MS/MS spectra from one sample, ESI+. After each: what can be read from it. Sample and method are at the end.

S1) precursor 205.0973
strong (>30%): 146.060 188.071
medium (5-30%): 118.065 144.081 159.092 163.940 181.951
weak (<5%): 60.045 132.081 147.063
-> [M+H]+, C11H12N2O2, NC(Cc1c[nH]c2ccccc12)C(=O)O, Tryptophan [level 2] Ambiguous: O=C(O)CNCc1c[nH]c2ccccc12 fits too. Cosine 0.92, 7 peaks. Retention time: 1.3 min.
Peaks:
  118.065: C8H8N+ loss of C3H5NO2
  132.081: C9H10N+ loss of C2H3NO2
  144.081: C10H10N+ loss of CH3NO2
  146.060: C9H8NO+ loss of C2H5NO
  159.092: C10H11N2+ loss of CH2O2
  188.071: C11H10NO2+ loss of NH3

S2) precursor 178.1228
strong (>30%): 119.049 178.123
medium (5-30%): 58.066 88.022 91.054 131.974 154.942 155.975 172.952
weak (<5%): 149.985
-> The ion is C11H16NO+. Confidence 0.99. Retention time: 2.0 min.
Structure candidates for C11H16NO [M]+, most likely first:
  (2-formylphenyl)methyl-trimethylazanium, C[N+](C)(C)Cc1ccccc1C=O: 30%
  (3-formylphenyl)methyl-trimethylazanium, C[N+](C)(C)Cc1cccc(C=O)c1: 27%
  trimethyl(phenacyl)azanium, C[N+](C)(C)CC(=O)c1ccccc1: 10%
  (4-formylphenyl)methyl-trimethylazanium, C[N+](C)(C)Cc1ccc(C=O)cc1: 8%
  not listed: 25%
Peaks:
  58.066: C3H8N+
  91.054: C7H7+ loss of C4H9NO
  119.049: C8H7O+ loss of C3H9N
  178.123: C11H16NO+ precursor

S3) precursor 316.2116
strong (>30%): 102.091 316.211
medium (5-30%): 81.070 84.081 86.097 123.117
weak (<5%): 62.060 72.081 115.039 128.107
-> Likely formula C16H29NO5 ([M+H]+, ion C16H30NO5+). Likely class: Fatty Acyls. Confidence 0.97. Retention time: 2.0 min.
Structure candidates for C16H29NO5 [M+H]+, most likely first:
  COC(=O)CCC(=O)OCCN1C(C)(C)CC(O)CC1(C)C: 10%
  CC1(C)CC(OC(=O)CCCC(=O)O)CC(C)(C)N1CCO (in silico): 4%
  COC(=O)CCC(=O)OC1CC(C)(C)N(CCO)C(C)(C)C1 (in silico): 4%
  not listed: 82%
Peaks:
  62.060: C2H8NO+
  81.070: C6H9+
  84.081: C5H10N+
  86.097: C5H12N+
  102.091: C5H12NO+
  115.039: C5H7O3+
  123.117: C9H15+
  128.107: C7H14NO+
  316.211: C16H30NO5+ precursor

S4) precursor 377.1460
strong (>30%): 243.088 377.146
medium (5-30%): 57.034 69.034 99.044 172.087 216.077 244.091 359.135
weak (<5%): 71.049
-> [M+H]+, C17H20N4O6, OCC(O)C(O)C(O)Cn1c2nc(=O)[nH]c(=O)c-2nc2cc(C)c(C)cc21, Riboflavin [level 2]. Belongs to Pteridines and derivatives. Retention time: 2.5 min.
Peaks:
  57.034: C3H5O+
  69.034: C4H5O+
  71.049: C4H7O+
  99.044: C5H7O2+
  172.087: C10H10N3+
  216.077: C11H10N3O2+
  359.135: C17H19N4O5+ loss of H2O
  377.146: C17H21N4O6+ precursor

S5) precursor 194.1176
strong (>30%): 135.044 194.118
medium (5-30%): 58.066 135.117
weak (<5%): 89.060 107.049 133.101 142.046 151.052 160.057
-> The ion is C11H16NO2+. Confidence 1.00. Retention time: 2.6 min.
Structure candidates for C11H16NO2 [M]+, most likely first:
  (4-carboxyphenyl)methyl-trimethylazanium, C[N+](C)(C)Cc1ccc(C(=O)O)cc1: 30%
  not listed: 70%
Peaks:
  58.066: C3H8N+
  107.049: C7H7O+ loss of C4H9NO
  133.101: C10H13+ loss of CH3NO2
  135.044: C8H7O2+ loss of C3H9N
  135.117: C10H15+ loss of CHNO2
  194.118: C11H16NO2+ precursor

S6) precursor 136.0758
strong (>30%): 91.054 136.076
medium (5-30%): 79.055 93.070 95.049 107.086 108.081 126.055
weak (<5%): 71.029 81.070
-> The ion is C8H10NO+. Confidence 1.00. Retention time: 2.8 min.
Peaks:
  79.055: C6H7+ loss of C2H3NO
  81.070: C6H9+ loss of C2HNO
  91.054: C7H7+ loss of CH3NO
  93.070: C7H9+ loss of HNCO
  95.049: C6H7O+ loss of C2H3N
  108.081: C7H10N+ loss of CO
  136.076: C8H10NO+ precursor

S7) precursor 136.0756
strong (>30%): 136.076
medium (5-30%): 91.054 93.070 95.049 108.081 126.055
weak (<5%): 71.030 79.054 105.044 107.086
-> The ion is C8H10NO+. Confidence 1.00. Retention time: 3.4 min.
Peaks:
  79.054: C6H7+ loss of C2H3NO
  91.054: C7H7+ loss of CH3NO
  93.070: C7H9+ loss of HNCO
  95.049: C6H7O+ loss of C2H3N
  108.081: C7H10N+ loss of CO
  136.076: C8H10NO+ precursor

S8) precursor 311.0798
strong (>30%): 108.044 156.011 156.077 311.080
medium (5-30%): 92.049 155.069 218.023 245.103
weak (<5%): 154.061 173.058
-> Sulfadimethoxine, C12H14N4O4S, [M+H]+, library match (level 2). SMILES c1c(NS(=O)(=O)c2ccc(N)cc2)nc(OC)nc1OC The isomer Sulfadoxine (COc1ncnc(NS(=O)(=O)c2ccc(N)cc2)c1OC) fits about as well. Retention time: 3.5 min.
Peaks:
  92.049: C6H6N+
  108.044: C6H6NO+
  154.061: C6H8N3O2+
  156.011: C6H6NO2S+
  156.077: C6H10N3O2+
  218.023: C6H8N3O4S+ loss of C6H7N
  245.103: C12H13N4O2+ loss of H2O2S
  311.080: C12H15N4O4S+ precursor

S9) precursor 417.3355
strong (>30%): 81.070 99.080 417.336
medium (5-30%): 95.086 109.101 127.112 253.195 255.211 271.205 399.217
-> The ion is C27H45O3+. Likely class: Steroids and steroid derivatives. Confidence 1.00. Retention time: 3.9 min.
Peaks:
  81.070: C6H9+
  95.086: C7H11+
  99.080: C6H11O+
  109.101: C8H13+
  127.112: C8H15O+
  255.211: C19H27+
  271.205: C19H27O+
  417.336: C27H45O3+ precursor

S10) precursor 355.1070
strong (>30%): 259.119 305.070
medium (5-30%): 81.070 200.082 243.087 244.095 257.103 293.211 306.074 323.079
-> Likely formula C14H18N4O5S ([M+H]+, ion C14H19N4O5S+). Confidence 0.94. Retention time: 4.1 min.
Peaks:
  81.070: C6H9+
  200.082: C11H10N3O+
  243.087: C12H11N4O2+
  244.095: C12H12N4O2+•
  257.103: C13H13N4O2+ loss of CH6O3S
  259.119: C13H15N4O2+ loss of CH4O3S
  305.070: C13H13N4O3S+ loss of CH6O2

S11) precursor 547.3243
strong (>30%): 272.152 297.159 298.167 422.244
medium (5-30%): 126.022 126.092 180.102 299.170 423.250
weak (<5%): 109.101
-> No annotation. Retention time: 4.1 min.

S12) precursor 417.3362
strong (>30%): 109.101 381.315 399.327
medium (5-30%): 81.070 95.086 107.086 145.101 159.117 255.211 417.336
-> The ion is C27H45O3+. Likely class: Steroids and steroid derivatives. Confidence 1.00. Retention time: 4.4 min.
Peaks:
  81.070: C6H9+
  95.086: C7H11+
  107.086: C8H11+
  109.101: C8H13+
  145.101: C11H13+
  159.117: C12H15+
  255.211: C19H27+
  381.315: C27H41O+ loss of 2 H2O
  399.327: C27H43O2+ loss of H2O
  417.336: C27H45O3+ precursor

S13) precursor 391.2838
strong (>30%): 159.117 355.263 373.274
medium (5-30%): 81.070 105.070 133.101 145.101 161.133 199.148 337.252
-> Likely formula C24H38O4 ([M+H]+, ion C24H39O4+). Confidence 0.81. Retention time: 4.6 min.
Structure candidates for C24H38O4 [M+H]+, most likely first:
  CC(CCC(=O)O)C1CCC2C3CC(=O)C4CC(O)CCC4(C)C3CCC12C: 9%
  3beta,7beta-Dihydroxychol-5-en-24-oic Acid, CC(CCC(=O)O)C1CCC2C3C(O)C=C4CC(O)CCC4(C)C3CCC12C: 5%
  not listed: 86%
Peaks:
  81.070: C6H9+
  105.070: C8H9+
  133.101: C10H13+
  145.101: C11H13+
  159.117: C12H15+
  161.133: C12H17+
  199.148: C15H19+
  337.252: C24H33O+ loss of 3 H2O
  355.263: C24H35O2+ loss of 2 H2O
  373.274: C24H37O3+ loss of H2O

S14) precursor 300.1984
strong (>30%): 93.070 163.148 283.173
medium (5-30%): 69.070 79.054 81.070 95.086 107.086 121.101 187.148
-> The ion is C16H30NO2S+. Confidence 0.93. Retention time: 4.8 min.
Peaks:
  69.070: C5H9+
  79.054: C6H7+
  81.070: C6H9+
  93.070: C7H9+
  95.086: C7H11+
  107.086: C8H11+
  121.101: C9H13+
  163.148: C12H19+
  187.148: C14H19+
  283.173: C16H27O2S+ loss of NH3

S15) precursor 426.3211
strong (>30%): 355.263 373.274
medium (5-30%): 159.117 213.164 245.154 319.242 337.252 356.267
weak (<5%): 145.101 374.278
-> [M+NH4]+ of cholic acid (C24H40O5); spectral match. CC(CCC(=O)O)C1CCC2C3C(O)CC4CC(O)CCC4(C)C3CC(O)C12C. Retention time: 5.0 min.
Peaks:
  145.101: C11H13+
  159.117: C12H15+
  213.164: C16H21+
  337.252: C24H33O+ loss of H11NO4
  355.263: C24H35O2+ loss of H9NO3
  373.274: C24H37O3+ loss of 2 H2O + NH3

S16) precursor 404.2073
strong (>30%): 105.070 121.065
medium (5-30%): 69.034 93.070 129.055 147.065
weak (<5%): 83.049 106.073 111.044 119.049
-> Likely formula C22H26O6 ([M+NH4]+, ion C22H30NO6+). Confidence 0.98. Retention time: 5.0 min.
Structure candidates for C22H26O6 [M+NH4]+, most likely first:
  Cc1ccc(C2OC3COC(c4ccc(C)cc4)OC3C(C(O)CO)O2)cc1: 47%
  Cc1ccc(C2OCC(C(O)C(O)C3COC(c4ccc(C)cc4)O3)O2)cc1: 9%
  Cc1ccccc1C1OC2COC(c3ccccc3C)OC2C(C(O)CO)O1: 4%
  Cc1ccc(C2OCC(C3OC(c4ccc(C)cc4)OC3C(O)CO)O2)cc1: 3%
  not listed: 37%
Peaks:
  69.034: C4H5O+
  93.070: C7H9+
  105.070: C8H9+
  119.049: C8H7O+
  121.065: C8H9O+
  129.055: C6H9O3+
  147.065: C6H11O4+

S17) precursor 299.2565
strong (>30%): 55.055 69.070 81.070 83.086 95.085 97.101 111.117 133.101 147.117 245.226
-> The ion is C18H35O3+. Confidence 1.00. Retention time: 5.4 min.
Peaks:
  55.055: C4H7+
  69.070: C5H9+
  81.070: C6H9+
  83.086: C6H11+
  95.085: C7H11+
  97.101: C7H13+
  111.117: C8H15+
  133.101: C10H13+
  147.117: C11H15+
  245.226: C18H29+ loss of 3 H2O

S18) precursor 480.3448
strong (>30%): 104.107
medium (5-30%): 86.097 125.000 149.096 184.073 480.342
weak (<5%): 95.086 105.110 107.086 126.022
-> The ion is C24H51NO6P+. Likely class: Glycerophospholipids. Confidence 1.00. Retention time: 6.0 min.
Peaks:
  86.097: C5H12N+
  104.107: C5H14NO+
  125.000: C2H6O4P+
  149.096: C10H13O+
  184.073: C5H15NO4P+
  480.342: C24H51NO6P+ precursor

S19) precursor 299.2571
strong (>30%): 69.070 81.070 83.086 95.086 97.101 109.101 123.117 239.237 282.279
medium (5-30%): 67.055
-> The ion is C18H35O3+. Confidence 1.00. Retention time: 6.0 min.
Peaks:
  67.055: C5H7+
  69.070: C5H9+
  81.070: C6H9+
  83.086: C6H11+
  95.086: C7H11+
  97.101: C7H13+
  109.101: C8H13+
  123.117: C9H15+
  239.237: C16H31O+ loss of C2H4O2

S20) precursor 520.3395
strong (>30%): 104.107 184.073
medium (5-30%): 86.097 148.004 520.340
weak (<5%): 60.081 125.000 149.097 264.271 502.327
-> [M+H]+ of LPC 18:2, C26H50NO7P (rule-based lipid annotation). Retention time: 6.0 min.
Peaks:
  86.097: C5H12N+
  104.107: C5H14NO+
  125.000: C2H6O4P+
  184.073: C5H15NO4P+
  520.340: C26H51NO7P+ precursor

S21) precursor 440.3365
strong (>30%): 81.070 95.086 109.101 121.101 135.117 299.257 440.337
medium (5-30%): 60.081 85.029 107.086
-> acylcarnitine; CAR 18:2;O; C25H45NO5; [M+H]+. Retention time: 6.1 min.
Peaks:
  60.081: C3H10N+
  81.070: C6H9+
  85.029: C4H5O2+
  95.086: C7H11+
  107.086: C8H11+
  109.101: C8H13+
  121.101: C9H13+
  135.117: C10H15+
  299.257: C18H35O3+
  440.337: C25H46NO5+ precursor

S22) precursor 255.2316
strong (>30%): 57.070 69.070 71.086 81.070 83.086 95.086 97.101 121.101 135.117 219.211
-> The ion is C16H31O2+. Likely class: Fatty Acyls. Confidence 1.00. Retention time: 6.2 min.
Peaks:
  57.070: C4H9+
  69.070: C5H9+
  71.086: C5H11+
  81.070: C6H9+
  83.086: C6H11+
  95.086: C7H11+
  97.101: C7H13+
  121.101: C9H13+
  135.117: C10H15+
  219.211: C16H27+ loss of 2 H2O

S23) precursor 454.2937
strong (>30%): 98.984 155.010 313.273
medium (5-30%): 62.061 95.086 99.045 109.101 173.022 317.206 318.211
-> LPE 16:0, C21H44NO7P, [M+H]+; lysophosphatidylethanolamine by its class-specific fragments. Retention time: 6.2 min.
Peaks:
  62.061: C2H8NO+
  95.086: C7H11+
  98.984: H4O4P+
  99.045: C5H7O2+
  109.101: C8H13+
  155.010: C3H8O5P+
  173.022: C3H10O6P+
  313.273: C19H37O3+

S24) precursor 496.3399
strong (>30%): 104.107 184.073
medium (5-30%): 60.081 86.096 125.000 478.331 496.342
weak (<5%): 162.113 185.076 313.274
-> [M+H]+ of LPC 16:0, C24H50NO7P (rule-based lipid annotation). Retention time: 6.2 min.
Peaks:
  60.081: C3H10N+
  86.096: C5H12N+
  104.107: C5H14NO+
  125.000: C2H6O4P+
  184.073: C5H15NO4P+
  478.331: C24H49NO6P+ loss of H2O
  496.342: C24H51NO7P+ precursor

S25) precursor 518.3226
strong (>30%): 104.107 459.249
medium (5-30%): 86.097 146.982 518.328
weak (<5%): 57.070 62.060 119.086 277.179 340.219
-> [M+Na]+ of LPC 16:0, C24H50NO7P; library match, given at the level the spectrum supports. The spectrum gives chain length, not branching or attachment site. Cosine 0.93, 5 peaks. Retention time: 6.2 min.
Peaks:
  57.070: C4H9+
  86.097: C5H12N+
  104.107: C5H14NO+
  146.982: C2H5NaO4P+
  459.249: C21H41NaO7P+ loss of C3H9N
  518.328: C24H50NNaO7P+ precursor

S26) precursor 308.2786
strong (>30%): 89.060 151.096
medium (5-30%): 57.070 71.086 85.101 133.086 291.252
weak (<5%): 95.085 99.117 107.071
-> Likely formula C16H34O4 ([M+NH4]+, ion C16H38NO4+). Likely class: Organooxygen compounds. Confidence 0.98. Retention time: 6.3 min.
Structure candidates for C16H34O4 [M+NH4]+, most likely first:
  2-[2-(2-decoxyethoxy)ethoxy]ethanol, CCCCCCCCCCOCCOCCOCCO: 49%
  2-[2-[2-(8-methylnonoxy)ethoxy]ethoxy]ethanol, CC(C)CCCCCCCOCCOCCOCCO: 14%
  2-[2-[2-(3-methylnonoxy)ethoxy]ethoxy]ethanol, CCCCCCC(C)CCOCCOCCOCCO: 6%
  2-[2-[2-(7-methylnonoxy)ethoxy]ethoxy]ethanol, CCC(C)CCCCCCOCCOCCOCCO: 4%
  not listed: 27%
Peaks:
  57.070: C4H9+
  71.086: C5H11+
  85.101: C6H13+
  151.096: C6H15O4+
  291.252: C16H35O4+ loss of NH3

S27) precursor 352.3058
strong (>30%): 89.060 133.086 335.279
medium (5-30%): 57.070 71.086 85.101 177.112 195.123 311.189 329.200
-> Likely formula C18H38O5 ([M+NH4]+, ion C18H42NO5+). Likely class: Organooxygen compounds. Confidence 0.96. Retention time: 6.3 min.
Structure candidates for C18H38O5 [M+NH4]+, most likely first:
  2-[2-[2-(2-decoxyethoxy)ethoxy]ethoxy]ethanol, CCCCCCCCCCOCCOCCOCCOCCO: 37%
  2-[2-[2-[2-(8-methylnonoxy)ethoxy]ethoxy]ethoxy]ethanol, CC(C)CCCCCCCOCCOCCOCCOCCO: 5%
  not listed: 58%
Peaks:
  57.070: C4H9+
  71.086: C5H11+
  85.101: C6H13+
  195.123: C8H19O5+
  335.279: C18H39O5+ loss of NH3

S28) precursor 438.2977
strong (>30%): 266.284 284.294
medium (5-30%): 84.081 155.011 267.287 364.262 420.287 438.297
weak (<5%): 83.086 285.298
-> LPE O-16:1, C21H44NO6P, [M+H]+ (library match). Belongs to ether lysophosphatidylethanolamine. Retention time: 6.4 min.
Peaks:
  83.086: C6H11+
  84.081: C5H10N+
  155.011: C3H8O5P+
  266.284: C18H36N+
  284.294: C18H38NO+
  364.262: C18H39NO4P+ loss of C3H6O2
  420.287: C21H43NO5P+ loss of H2O
  438.297: C21H45NO6P+ precursor

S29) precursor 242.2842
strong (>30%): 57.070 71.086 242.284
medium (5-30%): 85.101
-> The ion is C16H36N+. Likely class: Organonitrogen compounds. Confidence 1.00. Retention time: 6.4 min.
Peaks:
  57.070: C4H9+
  71.086: C5H11+
  85.101: C6H13+
  242.284: C16H36N+ precursor

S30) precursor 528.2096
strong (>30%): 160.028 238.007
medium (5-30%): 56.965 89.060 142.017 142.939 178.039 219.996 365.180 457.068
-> Not annotated. Retention time: 6.5 min.
